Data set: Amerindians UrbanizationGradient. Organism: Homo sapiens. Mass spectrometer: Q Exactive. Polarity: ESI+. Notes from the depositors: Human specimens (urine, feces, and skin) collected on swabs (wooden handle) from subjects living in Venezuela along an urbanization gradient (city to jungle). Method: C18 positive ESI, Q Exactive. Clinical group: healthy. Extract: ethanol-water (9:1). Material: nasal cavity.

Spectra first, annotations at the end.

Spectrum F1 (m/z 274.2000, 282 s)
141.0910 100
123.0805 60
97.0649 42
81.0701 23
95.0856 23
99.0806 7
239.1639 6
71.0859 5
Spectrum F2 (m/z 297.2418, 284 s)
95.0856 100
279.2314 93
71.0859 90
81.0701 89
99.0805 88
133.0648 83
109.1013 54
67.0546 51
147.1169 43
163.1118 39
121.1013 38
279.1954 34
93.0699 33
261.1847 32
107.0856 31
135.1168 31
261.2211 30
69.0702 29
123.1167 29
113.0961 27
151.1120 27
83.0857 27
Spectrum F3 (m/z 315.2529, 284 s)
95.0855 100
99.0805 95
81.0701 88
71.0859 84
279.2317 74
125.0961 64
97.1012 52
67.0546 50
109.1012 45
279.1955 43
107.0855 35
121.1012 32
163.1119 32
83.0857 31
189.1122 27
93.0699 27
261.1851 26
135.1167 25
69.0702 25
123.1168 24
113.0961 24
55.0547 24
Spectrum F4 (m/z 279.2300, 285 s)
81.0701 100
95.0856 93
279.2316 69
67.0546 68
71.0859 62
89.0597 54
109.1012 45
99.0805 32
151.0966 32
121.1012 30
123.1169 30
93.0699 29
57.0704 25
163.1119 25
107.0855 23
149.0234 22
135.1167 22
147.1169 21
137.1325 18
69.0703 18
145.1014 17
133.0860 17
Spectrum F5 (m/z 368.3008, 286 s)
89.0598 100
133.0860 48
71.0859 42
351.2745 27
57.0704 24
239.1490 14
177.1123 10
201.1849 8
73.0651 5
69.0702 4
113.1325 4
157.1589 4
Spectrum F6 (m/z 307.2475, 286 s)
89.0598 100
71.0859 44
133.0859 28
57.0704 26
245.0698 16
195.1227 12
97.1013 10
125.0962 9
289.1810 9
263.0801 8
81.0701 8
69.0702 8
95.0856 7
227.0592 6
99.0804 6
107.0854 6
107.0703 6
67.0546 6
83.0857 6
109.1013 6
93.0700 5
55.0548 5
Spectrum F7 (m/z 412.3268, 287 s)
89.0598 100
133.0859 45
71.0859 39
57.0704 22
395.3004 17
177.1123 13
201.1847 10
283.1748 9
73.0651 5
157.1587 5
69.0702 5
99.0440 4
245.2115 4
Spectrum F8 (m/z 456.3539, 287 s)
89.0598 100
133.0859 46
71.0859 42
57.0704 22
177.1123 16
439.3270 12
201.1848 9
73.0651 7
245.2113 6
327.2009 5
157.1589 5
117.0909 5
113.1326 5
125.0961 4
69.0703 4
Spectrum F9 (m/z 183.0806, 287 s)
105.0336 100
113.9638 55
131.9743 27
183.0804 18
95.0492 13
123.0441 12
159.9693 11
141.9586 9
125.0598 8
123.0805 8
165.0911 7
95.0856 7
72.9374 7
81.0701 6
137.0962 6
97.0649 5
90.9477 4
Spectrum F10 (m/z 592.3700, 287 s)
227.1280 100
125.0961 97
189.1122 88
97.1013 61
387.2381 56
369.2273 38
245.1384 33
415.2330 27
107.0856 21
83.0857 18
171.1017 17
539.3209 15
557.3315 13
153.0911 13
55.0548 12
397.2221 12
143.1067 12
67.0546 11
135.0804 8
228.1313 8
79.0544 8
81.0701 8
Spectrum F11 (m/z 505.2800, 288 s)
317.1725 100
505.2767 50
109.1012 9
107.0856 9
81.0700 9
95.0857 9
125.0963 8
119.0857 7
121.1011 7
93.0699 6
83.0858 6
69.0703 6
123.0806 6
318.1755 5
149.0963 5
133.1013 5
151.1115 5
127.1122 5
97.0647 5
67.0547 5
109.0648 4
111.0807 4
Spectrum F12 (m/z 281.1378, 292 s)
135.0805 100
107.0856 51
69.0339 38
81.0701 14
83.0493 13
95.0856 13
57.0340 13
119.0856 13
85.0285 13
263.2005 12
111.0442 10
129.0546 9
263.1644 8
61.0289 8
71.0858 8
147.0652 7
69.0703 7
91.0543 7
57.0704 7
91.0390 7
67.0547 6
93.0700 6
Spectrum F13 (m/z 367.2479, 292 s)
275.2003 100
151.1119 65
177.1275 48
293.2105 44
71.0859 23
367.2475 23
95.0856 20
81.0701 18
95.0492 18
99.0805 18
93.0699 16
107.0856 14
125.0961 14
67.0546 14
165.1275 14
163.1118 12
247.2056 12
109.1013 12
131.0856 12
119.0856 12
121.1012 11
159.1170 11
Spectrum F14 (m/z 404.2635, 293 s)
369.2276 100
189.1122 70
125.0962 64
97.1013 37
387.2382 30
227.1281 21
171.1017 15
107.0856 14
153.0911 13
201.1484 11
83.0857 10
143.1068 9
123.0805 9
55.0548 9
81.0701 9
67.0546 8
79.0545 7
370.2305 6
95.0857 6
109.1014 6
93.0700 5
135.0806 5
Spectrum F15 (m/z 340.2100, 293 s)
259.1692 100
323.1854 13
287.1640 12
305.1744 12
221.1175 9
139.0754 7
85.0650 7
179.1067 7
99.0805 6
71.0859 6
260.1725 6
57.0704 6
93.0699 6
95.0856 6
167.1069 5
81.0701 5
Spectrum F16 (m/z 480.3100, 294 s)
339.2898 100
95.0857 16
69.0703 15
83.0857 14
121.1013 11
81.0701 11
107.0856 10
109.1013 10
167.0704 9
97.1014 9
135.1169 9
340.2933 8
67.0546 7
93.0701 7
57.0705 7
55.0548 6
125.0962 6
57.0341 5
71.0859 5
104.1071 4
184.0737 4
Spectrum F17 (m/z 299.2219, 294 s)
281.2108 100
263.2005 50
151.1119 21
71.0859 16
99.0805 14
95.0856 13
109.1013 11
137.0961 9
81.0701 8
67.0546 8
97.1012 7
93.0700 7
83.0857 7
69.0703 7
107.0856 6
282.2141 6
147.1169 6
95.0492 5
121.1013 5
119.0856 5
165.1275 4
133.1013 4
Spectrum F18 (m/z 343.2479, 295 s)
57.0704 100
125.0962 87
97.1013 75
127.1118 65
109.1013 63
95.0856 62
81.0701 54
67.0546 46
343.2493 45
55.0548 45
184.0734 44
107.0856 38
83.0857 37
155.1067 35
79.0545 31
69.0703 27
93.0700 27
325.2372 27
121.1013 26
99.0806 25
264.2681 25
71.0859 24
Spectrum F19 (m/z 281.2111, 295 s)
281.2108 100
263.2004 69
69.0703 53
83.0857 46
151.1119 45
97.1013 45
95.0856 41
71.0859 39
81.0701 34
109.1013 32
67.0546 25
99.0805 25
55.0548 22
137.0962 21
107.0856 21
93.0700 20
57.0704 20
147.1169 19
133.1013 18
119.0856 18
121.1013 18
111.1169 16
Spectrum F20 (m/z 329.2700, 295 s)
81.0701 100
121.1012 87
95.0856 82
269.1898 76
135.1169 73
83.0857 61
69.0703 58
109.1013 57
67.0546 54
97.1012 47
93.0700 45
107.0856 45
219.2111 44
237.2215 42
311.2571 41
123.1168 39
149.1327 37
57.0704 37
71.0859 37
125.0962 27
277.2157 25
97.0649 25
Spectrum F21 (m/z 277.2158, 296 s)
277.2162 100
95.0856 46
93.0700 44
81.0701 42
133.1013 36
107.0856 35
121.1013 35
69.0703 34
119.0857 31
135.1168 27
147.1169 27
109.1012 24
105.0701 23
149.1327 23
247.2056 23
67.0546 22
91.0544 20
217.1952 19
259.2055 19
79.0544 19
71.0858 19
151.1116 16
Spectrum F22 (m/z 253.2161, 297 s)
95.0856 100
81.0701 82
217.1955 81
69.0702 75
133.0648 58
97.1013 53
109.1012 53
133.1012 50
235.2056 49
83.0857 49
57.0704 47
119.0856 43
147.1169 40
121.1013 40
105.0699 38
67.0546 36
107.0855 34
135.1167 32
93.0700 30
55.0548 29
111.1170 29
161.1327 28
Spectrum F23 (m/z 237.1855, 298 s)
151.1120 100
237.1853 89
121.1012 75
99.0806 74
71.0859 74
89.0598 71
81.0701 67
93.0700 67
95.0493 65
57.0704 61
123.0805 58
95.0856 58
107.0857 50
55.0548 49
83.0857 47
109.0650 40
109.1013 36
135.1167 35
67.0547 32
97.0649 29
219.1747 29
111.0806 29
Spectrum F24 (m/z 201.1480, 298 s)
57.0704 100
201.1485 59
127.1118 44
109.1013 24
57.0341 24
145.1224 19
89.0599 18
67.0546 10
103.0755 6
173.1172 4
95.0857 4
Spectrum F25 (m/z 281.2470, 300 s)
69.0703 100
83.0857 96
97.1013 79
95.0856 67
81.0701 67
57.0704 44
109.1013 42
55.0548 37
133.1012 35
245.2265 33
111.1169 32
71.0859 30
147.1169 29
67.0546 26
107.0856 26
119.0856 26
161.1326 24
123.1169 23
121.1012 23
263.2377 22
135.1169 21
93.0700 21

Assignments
F1 (274.2000): Likely formula C14H24O4 ([M+NH4]+, ion C14H28NO4+).
Annotated peaks: m/z 71.0859 C5H11+; m/z 81.0701 C6H9+; m/z 95.0856 C7H11+; m/z 97.0649 C6H9O+; m/z 99.0806 C6H11O+; m/z 141.0910 C8H13O2+; m/z 239.1639 C14H23O3+ (loss of H2O + NH3)
F2 (297.2418): Ion formula C18H33O3+; adduct and structure open.
Annotated peaks: m/z 67.0546 C5H7+; m/z 69.0702 C5H9+; m/z 71.0859 C5H11+; m/z 81.0701 C6H9+; m/z 83.0857 C6H11+; m/z 93.0699 C7H9+; m/z 95.0856 C7H11+; m/z 99.0805 C6H11O+; m/z 107.0856 C8H11+; m/z 109.1013 C8H13+; m/z 113.0961 C7H13O+; m/z 123.1167 C9H15+; m/z 133.0648 C9H9O+; m/z 135.1168 C10H15+; m/z 147.1169 C11H15+; m/z 151.1120 C10H15O+; m/z 163.1118 C11H15O+; m/z 261.2211 C18H29O+ (loss of 2 H2O); m/z 279.2314 C18H31O2+ (loss of H2O)
F3 (315.2529): Likely formula C18H34O4 ([M+H]+, ion C18H35O4+).
Annotated peaks: m/z 55.0547 C4H7+; m/z 67.0546 C5H7+; m/z 69.0702 C5H9+; m/z 71.0859 C5H11+; m/z 81.0701 C6H9+; m/z 83.0857 C6H11+; m/z 93.0699 C7H9+; m/z 95.0855 C7H11+; m/z 97.1012 C7H13+; m/z 99.0805 C6H11O+; m/z 107.0855 C8H11+; m/z 109.1012 C8H13+; m/z 113.0961 C7H13O+; m/z 123.1168 C9H15+; m/z 135.1167 C10H15+; m/z 163.1119 C11H15O+; m/z 189.1122 C9H17O4+; m/z 279.2317 C18H31O2+ (loss of 2 H2O)
F4 (279.2300): Ion formula C18H31O2+; adduct and structure open.
Annotated peaks: m/z 57.0704 C4H9+; m/z 67.0546 C5H7+; m/z 69.0703 C5H9+; m/z 71.0859 C5H11+; m/z 81.0701 C6H9+; m/z 93.0699 C7H9+; m/z 95.0856 C7H11+; m/z 99.0805 C6H11O+; m/z 107.0855 C8H11+; m/z 109.1012 C8H13+; m/z 123.1169 C9H15+; m/z 135.1167 C10H15+; m/z 137.1325 C10H17+; m/z 145.1014 C11H13+; m/z 147.1169 C11H15+; m/z 163.1119 C11H15O+; m/z 279.2316 C18H31O2+ (precursor)
F5 (368.3008): Likely formula C18H38O6 ([M+NH4]+, ion C18H42NO6+).
Ranked candidates for C18H38O6 [M+NH4]+: 3,6,9,12,15-Pentaoxatricosan-1-ol, CCCCCCCCOCCOCCOCCOCCOCCO (29%); CCC(C)CCCCOCCOCCOCCOCCOCCO (11%); other (60%)
Annotated peaks: m/z 57.0704 C4H9+; m/z 69.0702 C5H9+; m/z 71.0859 C5H11+; m/z 73.0651 C4H9O+; m/z 89.0598 C4H9O2+; m/z 113.1325 C8H17+; m/z 157.1589 C10H21O+; m/z 177.1123 C8H17O4+; m/z 201.1849 C12H25O2+; m/z 239.1490 C10H23O6+; m/z 351.2745 C18H39O6+ (loss of NH3)
F6 (307.2475): Likely formula C16H34O5 ([M+H]+, ion C16H35O5+).
Ranked candidates for C16H34O5 [M+H]+: CCCCCCCCOCCOCCOCCOCCO (43%); 2-[2-[2-[2-(3-methylheptoxy)ethoxy]ethoxy]ethoxy]ethanol, CCCCC(C)CCOCCOCCOCCOCCO (3%); 2-[2-[2-[2-(2-methylheptoxy)ethoxy]ethoxy]ethoxy]ethanol, CCCCCC(C)COCCOCCOCCOCCO (3%); other (51%)
Annotated peaks: m/z 55.0548 C4H7+; m/z 57.0704 C4H9+; m/z 67.0546 C5H7+; m/z 69.0702 C5H9+; m/z 71.0859 C5H11+; m/z 81.0701 C6H9+; m/z 83.0857 C6H11+; m/z 89.0598 C4H9O2+; m/z 93.0700 C7H9+; m/z 95.0856 C7H11+; m/z 97.1013 C7H13+; m/z 99.0804 C6H11O+; m/z 107.0703 C4H11O3+; m/z 107.0854 C8H11+; m/z 109.1013 C8H13+; m/z 195.1227 C8H19O5+
F7 (412.3268): Likely formula C20H42O7 ([M+NH4]+, ion C20H46NO7+).
Ranked candidates for C20H42O7 [M+NH4]+: CCCCCCCCOCCOCCOCCOCCOCCOCCO (47%); CCCCC(CC)COCCOCCOCCOCCOCCOCCO (4%); other (49%)
Annotated peaks: m/z 57.0704 C4H9+; m/z 69.0702 C5H9+; m/z 71.0859 C5H11+; m/z 73.0651 C4H9O+; m/z 89.0598 C4H9O2+; m/z 99.0440 C5H7O2+; m/z 157.1587 C10H21O+; m/z 177.1123 C8H17O4+; m/z 201.1847 C12H25O2+; m/z 283.1748 C12H27O7+; m/z 395.3004 C20H43O7+ (loss of NH3)
F8 (456.3539): Likely formula C22H46O8 ([M+NH4]+, ion C22H50NO8+).
Ranked candidates for C22H46O8 [M+NH4]+: CCCCCCCCOCCOCCOCCOCCOCCOCCOCCO (37%); CCCCC(CC)COCCOCCOCCOCCOCCOCCOCCO (6%); other (57%)
Annotated peaks: m/z 57.0704 C4H9+; m/z 69.0703 C5H9+; m/z 71.0859 C5H11+; m/z 73.0651 C4H9O+; m/z 89.0598 C4H9O2+; m/z 113.1326 C8H17+; m/z 117.0909 C6H13O2+; m/z 157.1589 C10H21O+; m/z 177.1123 C8H17O4+; m/z 201.1848 C12H25O2+; m/z 245.2113 C14H29O3+; m/z 327.2009 C14H31O8+; m/z 439.3270 C22H47O8+ (loss of NH3)
F9 (183.0806): [M+H]+ of C13H10O: Benzophenone, O=C(c1ccccc1)c1ccccc1.
Ranked candidates for C13H10O [M+H]+: Benzophenone, O=C(c1ccccc1)c1ccccc1 (93%); other (7%)
Annotated peaks: m/z 95.0492 C6H7O+ (loss of C7H4); m/z 105.0336 C7H5O+ benzoyl; m/z 183.0804 C13H11O+ (precursor)
F10 (592.3700): Likely formula C29H50O11 ([M+NH4]+, ion C29H54NO11+).
Annotated peaks: m/z 55.0548 C4H7+; m/z 67.0546 C5H7+; m/z 79.0544 C6H7+; m/z 81.0701 C6H9+; m/z 83.0857 C6H11+; m/z 97.1013 C7H13+; m/z 107.0856 C8H11+; m/z 135.0804 C9H11O+; m/z 143.1067 C8H15O2+; m/z 153.0911 C9H13O2+; m/z 171.1017 C9H15O3+; m/z 189.1122 C9H17O4+; m/z 227.1280 C12H19O4+; m/z 245.1384 C12H21O5+; m/z 369.2273 C20H33O6+; m/z 387.2381 C20H35O7+; m/z 415.2330 C21H35O8+; m/z 539.3209 C29H47O9+ (loss of 2 H2O + NH3); m/z 557.3315 C29H49O10+ (loss of H2O + NH3)
F11 (505.2800): Likely formula C26H42O8 ([M+Na]+, ion C26H42NaO8+).
Annotated peaks: m/z 67.0547 C5H7+; m/z 69.0703 C5H9+; m/z 81.0700 C6H9+; m/z 83.0858 C6H11+; m/z 93.0699 C7H9+; m/z 95.0857 C7H11+; m/z 97.0647 C6H9O+; m/z 107.0856 C8H11+; m/z 109.0648 C7H9O+; m/z 109.1012 C8H13+; m/z 111.0807 C7H11O+; m/z 119.0857 C9H11+; m/z 127.1122 C8H15O+; m/z 149.0963 C10H13O+; m/z 151.1115 C10H15O+; m/z 317.1725 C17H26NaO4+; m/z 505.2767 C26H42NaO8+ (precursor)
F12 (281.1378): Ion formula C15H21O5+; adduct and structure open.
Ranked candidates for C15H22O6 [M+H-H2O]+: Cc1ccc(C2OC(CO)C(O)C(C(O)CO)O2)cc1C (9%); Cc1ccc(C2OCC(O)C(C(O)C(O)CO)O2)c(C)c1 (5%); other (86%)
Annotated peaks: m/z 57.0340 C3H5O+; m/z 57.0704 C4H9+; m/z 61.0289 C2H5O2+; m/z 67.0547 C5H7+; m/z 69.0339 C4H5O+; m/z 69.0703 C5H9+; m/z 71.0858 C5H11+; m/z 81.0701 C6H9+; m/z 83.0493 C5H7O+; m/z 85.0285 C4H5O2+; m/z 91.0390 C3H7O3+; m/z 91.0543 C7H7+; m/z 93.0700 C7H9+; m/z 95.0856 C7H11+; m/z 107.0856 C8H11+; m/z 111.0442 C6H7O2+; m/z 119.0856 C9H11+; m/z 129.0546 C6H9O3+; m/z 135.0805 C9H11O+; m/z 147.0652 C6H11O4+
F13 (367.2479): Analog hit: FA 18:2;O3 | [M+H-H2O]+ | delta +56.0262 | +C3H4O. Ion formula C21H35O5+. Treat the relationship as a lead only.
Annotated peaks: m/z 67.0546 C5H7+; m/z 81.0701 C6H9+; m/z 93.0699 C7H9+; m/z 95.0492 C6H7O+; m/z 95.0856 C7H11+; m/z 107.0856 C8H11+; m/z 109.1013 C8H13+; m/z 119.0856 C9H11+; m/z 131.0856 C10H11+; m/z 151.1119 C10H15O+; m/z 159.1170 C12H15+; m/z 163.1118 C11H15O+; m/z 165.1275 C11H17O+; m/z 177.1275 C12H17O+; m/z 275.2003 C18H27O2+ (loss of C3H8O3); m/z 293.2105 C18H29O3+ (loss of C3H6O2); m/z 367.2475 C21H35O5+ (precursor)
F14 (404.2635): Likely formula C20H34O7 ([M+NH4]+, ion C20H38NO7+).
Annotated peaks: m/z 55.0548 C4H7+; m/z 67.0546 C5H7+; m/z 79.0545 C6H7+; m/z 81.0701 C6H9+; m/z 83.0857 C6H11+; m/z 93.0700 C7H9+; m/z 95.0857 C7H11+; m/z 97.1013 C7H13+; m/z 107.0856 C8H11+; m/z 109.1014 C8H13+; m/z 135.0806 C9H11O+; m/z 143.1068 C8H15O2+; m/z 153.0911 C9H13O2+; m/z 171.1017 C9H15O3+; m/z 189.1122 C9H17O4+; m/z 201.1484 C11H21O3+; m/z 227.1281 C12H19O4+; m/z 369.2276 C20H33O6+ (loss of H2O + NH3); m/z 387.2382 C20H35O7+ (loss of NH3)
F15 (340.2100): Likely formula C18H26O5 ([M+NH4]+, ion C18H30NO5+).
Annotated peaks: m/z 57.0704 C4H9+; m/z 71.0859 C5H11+; m/z 81.0701 C6H9+; m/z 85.0650 C5H9O+; m/z 93.0699 C7H9+; m/z 95.0856 C7H11+; m/z 99.0805 C6H11O+; m/z 139.0754 C8H11O2+; m/z 167.1069 C10H15O2+; m/z 179.1067 C11H15O2+; m/z 221.1175 C13H17O3+; m/z 259.1692 C17H23O2+ (loss of CH7NO3); m/z 287.1640 C18H23O3+ (loss of 2 H2O + NH3); m/z 305.1744 C18H25O4+ (loss of H2O + NH3); m/z 323.1854 C18H27O5+ (loss of NH3)
F16 (480.3100): Lipid: LPE 18:1 (C23H46NO7P, [M+H]+).
Annotated peaks: m/z 55.0548 C4H7+; m/z 57.0341 C3H5O+; m/z 57.0705 C4H9+; m/z 67.0546 C5H7+; m/z 69.0703 C5H9+; m/z 71.0859 C5H11+; m/z 81.0701 C6H9+; m/z 83.0857 C6H11+; m/z 93.0701 C7H9+; m/z 95.0857 C7H11+; m/z 97.1014 C7H13+; m/z 107.0856 C8H11+; m/z 109.1013 C8H13+; m/z 135.1169 C10H15+; m/z 167.0704 C9H11O3+; m/z 339.2898 C21H39O3+
F17 (299.2219): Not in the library, but it fragments like FA 18:2;O offset by +1.9793 = +O -CH2. Formula C17H30O4, [M+H]+. The scaffold is a hypothesis.
Annotated peaks: m/z 81.0701 C6H9+; m/z 83.0857 C6H11+; m/z 93.0700 C7H9+; m/z 95.0492 C6H7O+; m/z 95.0856 C7H11+; m/z 97.1012 C7H13+; m/z 99.0805 C6H11O+; m/z 107.0856 C8H11+; m/z 109.1013 C8H13+; m/z 119.0856 C9H11+; m/z 137.0961 C9H13O+; m/z 147.1169 C11H15+; m/z 151.1119 C10H15O+; m/z 165.1275 C11H17O+; m/z 263.2005 C17H27O2+ (loss of 2 H2O); m/z 281.2108 C17H29O3+ (loss of H2O)
F18 (343.2479): Precursor ion composition C19H35O5+; no structure assigned.
Annotated peaks: m/z 55.0548 C4H7+; m/z 57.0704 C4H9+; m/z 67.0546 C5H7+; m/z 69.0703 C5H9+; m/z 71.0859 C5H11+; m/z 79.0545 C6H7+; m/z 81.0701 C6H9+; m/z 83.0857 C6H11+; m/z 93.0700 C7H9+; m/z 95.0856 C7H11+; m/z 97.1013 C7H13+; m/z 99.0806 C6H11O+; m/z 107.0856 C8H11+; m/z 109.1013 C8H13+; m/z 127.1118 C8H15O+; m/z 155.1067 C9H15O2+; m/z 184.0734 C9H12O4+•; m/z 325.2372 C19H33O4+ (loss of H2O); m/z 343.2493 C19H35O5+ (precursor)
F19 (281.2111): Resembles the [M+H-H2O]+ spectrum of FA 18:2;O (m/z 279.2319); the precursor differs by +O -CH2. That gives C17H29O3+. The formula is firmer than the structure. Co-elutes with F17, which gives this ion as a fragment: possibly formed in the source.
Annotated peaks: m/z 55.0548 C4H7+; m/z 57.0704 C4H9+; m/z 67.0546 C5H7+; m/z 69.0703 C5H9+; m/z 71.0859 C5H11+; m/z 81.0701 C6H9+; m/z 83.0857 C6H11+; m/z 93.0700 C7H9+; m/z 95.0856 C7H11+; m/z 97.1013 C7H13+; m/z 99.0805 C6H11O+; m/z 107.0856 C8H11+; m/z 109.1013 C8H13+; m/z 111.1169 C8H15+; m/z 119.0856 C9H11+; m/z 137.0962 C9H13O+; m/z 147.1169 C11H15+; m/z 151.1119 C10H15O+; m/z 263.2004 C17H27O2+ (loss of H2O); m/z 281.2108 C17H29O3+ (precursor)
F20 (329.2700): [M+H]+ of MG 16:1, C19H36O4.
Annotated peaks: m/z 57.0704 C4H9+; m/z 67.0546 C5H7+; m/z 69.0703 C5H9+; m/z 71.0859 C5H11+; m/z 81.0701 C6H9+; m/z 83.0857 C6H11+; m/z 93.0700 C7H9+; m/z 95.0856 C7H11+; m/z 97.0649 C6H9O+; m/z 97.1012 C7H13+; m/z 107.0856 C8H11+; m/z 109.1013 C8H13+; m/z 123.1168 C9H15+; m/z 135.1169 C10H15+; m/z 149.1327 C11H17+; m/z 219.2111 C16H27+; m/z 237.2215 C16H29O+ (loss of C3H8O3); m/z 277.2157 C18H29O2+ (loss of CH8O2); m/z 311.2571 C19H35O3+ (loss of H2O)
F21 (277.2158): Ion formula C18H29O2+; adduct and structure open. Likely class: Fatty Acyls.
Annotated peaks: m/z 67.0546 C5H7+; m/z 69.0703 C5H9+; m/z 71.0858 C5H11+; m/z 79.0544 C6H7+; m/z 81.0701 C6H9+; m/z 91.0544 C7H7+; m/z 93.0700 C7H9+; m/z 95.0856 C7H11+; m/z 105.0701 C8H9+; m/z 107.0856 C8H11+; m/z 109.1012 C8H13+; m/z 119.0857 C9H11+; m/z 135.1168 C10H15+; m/z 147.1169 C11H15+; m/z 149.1327 C11H17+; m/z 151.1116 C10H15O+; m/z 217.1952 C16H25+ (loss of C2H4O2); m/z 247.2056 C17H27O+ (loss of CH2O); m/z 259.2055 C18H27O+ (loss of H2O); m/z 277.2162 C18H29O2+ (precursor)
F22 (253.2161): Ion formula C16H29O2+; adduct and structure open.
Annotated peaks: m/z 55.0548 C4H7+; m/z 57.0704 C4H9+; m/z 67.0546 C5H7+; m/z 69.0702 C5H9+; m/z 81.0701 C6H9+; m/z 83.0857 C6H11+; m/z 93.0700 C7H9+; m/z 95.0856 C7H11+; m/z 97.1013 C7H13+; m/z 105.0699 C8H9+; m/z 107.0855 C8H11+; m/z 109.1012 C8H13+; m/z 111.1170 C8H15+; m/z 119.0856 C9H11+; m/z 135.1167 C10H15+; m/z 217.1955 C16H25+ (loss of 2 H2O); m/z 235.2056 C16H27O+ (loss of H2O)
F23 (237.1855): Likely formula C15H24O2 ([M+H]+, ion C15H25O2+).
Annotated peaks: m/z 55.0548 C4H7+; m/z 57.0704 C4H9+; m/z 67.0547 C5H7+; m/z 71.0859 C5H11+; m/z 81.0701 C6H9+; m/z 83.0857 C6H11+; m/z 93.0700 C7H9+; m/z 95.0493 C6H7O+; m/z 95.0856 C7H11+; m/z 97.0649 C6H9O+; m/z 99.0806 C6H11O+; m/z 107.0857 C8H11+; m/z 109.0650 C7H9O+; m/z 109.1013 C8H13+; m/z 111.0806 C7H11O+; m/z 135.1167 C10H15+; m/z 151.1120 C10H15O+ (loss of C5H10O); m/z 219.1747 C15H23O+ (loss of H2O); m/z 237.1853 C15H25O2+ (precursor)
F24 (201.1480): Ion formula C11H21O3+; adduct and structure open.
Annotated peaks: m/z 57.0341 C3H5O+; m/z 57.0704 C4H9+; m/z 67.0546 C5H7+; m/z 95.0857 C7H11+; m/z 103.0755 C5H11O2+ (loss of C6H10O); m/z 109.1013 C8H13+ (loss of C3H8O3); m/z 127.1118 C8H15O+ (loss of C3H6O2); m/z 145.1224 C8H17O2+ (loss of C3H4O); m/z 173.1172 C9H17O3+ (loss of C2H4); m/z 201.1485 C11H21O3+ (precursor)
F25 (281.2470): Ion formula C18H33O2+; adduct and structure open.
Annotated peaks: m/z 55.0548 C4H7+; m/z 57.0704 C4H9+; m/z 67.0546 C5H7+; m/z 69.0703 C5H9+; m/z 71.0859 C5H11+; m/z 81.0701 C6H9+; m/z 83.0857 C6H11+; m/z 93.0700 C7H9+; m/z 95.0856 C7H11+; m/z 97.1013 C7H13+; m/z 107.0856 C8H11+; m/z 109.1013 C8H13+; m/z 111.1169 C8H15+; m/z 119.0856 C9H11+; m/z 123.1169 C9H15+; m/z 135.1169 C10H15+; m/z 147.1169 C11H15+; m/z 245.2265 C18H29+ (loss of 2 H2O); m/z 263.2377 C18H31O+ (loss of H2O)
